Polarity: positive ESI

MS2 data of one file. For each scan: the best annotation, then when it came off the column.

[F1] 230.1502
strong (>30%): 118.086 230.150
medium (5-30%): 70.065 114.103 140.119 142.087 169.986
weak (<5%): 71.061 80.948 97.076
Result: Tentative composition C10H20N3O3+. This ion alone may not settle the call. It comes off at 0.2 min.
Peak formulas, by exact mass: 230.150 C10H20N3O3+ (precursor); 142.087 C7H12NO2+ (loss of C3H8N2O); 140.119 C7H14N3+ (loss of C3H6O3); 118.086 C5H12NO2+; 114.103 C5H12N3+; 97.076 C5H9N2+; 71.061 C3H7N2+; 70.065 C4H8N+

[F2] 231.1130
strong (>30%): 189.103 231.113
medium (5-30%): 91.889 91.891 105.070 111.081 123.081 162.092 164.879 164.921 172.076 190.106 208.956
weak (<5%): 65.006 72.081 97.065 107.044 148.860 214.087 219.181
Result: Ion formula C13H15N2O2+; adduct and structure open. It comes off at 2.6 min.
Peak formulas, by exact mass: 231.113 C13H15N2O2+ (precursor); 214.087 C13H12NO2+ (loss of NH3); 189.103 C11H13N2O+ (loss of C2H2O); 172.076 C11H10NO+ (loss of C2H5NO); 162.092 C10H12NO+ (loss of C3H3NO); 123.081 C8H11O+; 111.081 C7H11O+; 105.070 C8H9+; 97.065 C6H9O+; 72.081 C4H10N+
Ranked candidates for C13H14N2O2 [M+H]+: COc1ccc2[nH]c3c(c2c1)CCN3C(C)=O: 0.09; 1-(7-methoxy-2-methyl-1,3-benzodiazepin-3-yl)ethanone, COc1ccc2c(c1)C=CN(C(C)=O)C(C)=N2: 0.04; other: 0.87

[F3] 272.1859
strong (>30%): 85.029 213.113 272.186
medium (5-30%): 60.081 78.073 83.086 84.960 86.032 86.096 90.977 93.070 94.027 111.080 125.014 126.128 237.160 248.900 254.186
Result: CAR 7:1, C14H25NO4, [M+H]+; acylcarnitine by its class-specific fragments. It comes off at 2.7 min.
Peak formulas, by exact mass: 272.186 C14H26NO4+ (precursor); 213.113 C11H17O4+ (loss of C3H9N); 126.128 C8H16N+; 111.080 C7H11O+; 93.070 C7H9+; 86.096 C5H12N+; 85.029 C4H5O2+; 83.086 C6H11+; 60.081 C3H10N+

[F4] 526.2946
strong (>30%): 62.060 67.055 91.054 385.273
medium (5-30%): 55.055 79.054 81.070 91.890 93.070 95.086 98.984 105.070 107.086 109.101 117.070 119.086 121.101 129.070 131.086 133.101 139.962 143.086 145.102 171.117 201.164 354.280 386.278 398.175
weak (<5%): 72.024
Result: Lipid: LPE 22:6 (C27H44NO7P, [M+H]+). Double-bond position and branching are not determined. It comes off at 5.1 min.
Peak formulas, by exact mass: 385.273 C25H37O3+; 354.280 C24H36NO+; 201.164 C15H21+; 171.117 C13H15+; 145.102 C11H13+; 143.086 C11H11+; 133.101 C10H13+; 131.086 C10H11+; 129.070 C10H9+; 121.101 C9H13+; 119.086 C9H11+; 117.070 C9H9+; 109.101 C8H13+; 107.086 C8H11+; 105.070 C8H9+; 98.984 H4O4P+; 95.086 C7H11+; 93.070 C7H9+; 91.054 C7H7+; 81.070 C6H9+; 79.054 C6H7+; 67.055 C5H7+; 62.060 C2H8NO+; 55.055 C4H7+

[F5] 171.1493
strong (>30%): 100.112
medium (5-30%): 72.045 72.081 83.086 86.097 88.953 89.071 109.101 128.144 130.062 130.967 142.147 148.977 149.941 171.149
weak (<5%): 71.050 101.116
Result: Likely formula C9H18N2O ([M+H]+, ion C9H19N2O+). It comes off at 6.0 min.
Peak formulas, by exact mass: 171.149 C9H19N2O+ (precursor); 128.144 C8H18N+ (loss of HNCO); 109.101 C8H13+ (loss of CH6N2O); 100.112 C6H14N+ (loss of C3H5NO); 89.071 C3H9N2O+ (loss of C6H10); 86.097 C5H12N+ (loss of C4H7NO); 83.086 C6H11+ (loss of C3H8N2O); 72.081 C4H10N+ (loss of C5H9NO); 72.045 C3H6NO+ (loss of C6H13N); 71.050 C4H7O+
Ranked candidates for C9H18N2O [M+H]+: 3-amino-N-cyclohexylpropanamide, NCCC(=O)NC1CCCCC1: 0.04; 1-Cyclohexyl-3-ethylurea, CCNC(=O)NC1CCCCC1: 0.04; 2-amino-N-cyclohexylpropanamide, CC(N)C(=O)NC1CCCCC1: 0.03; other: 0.89
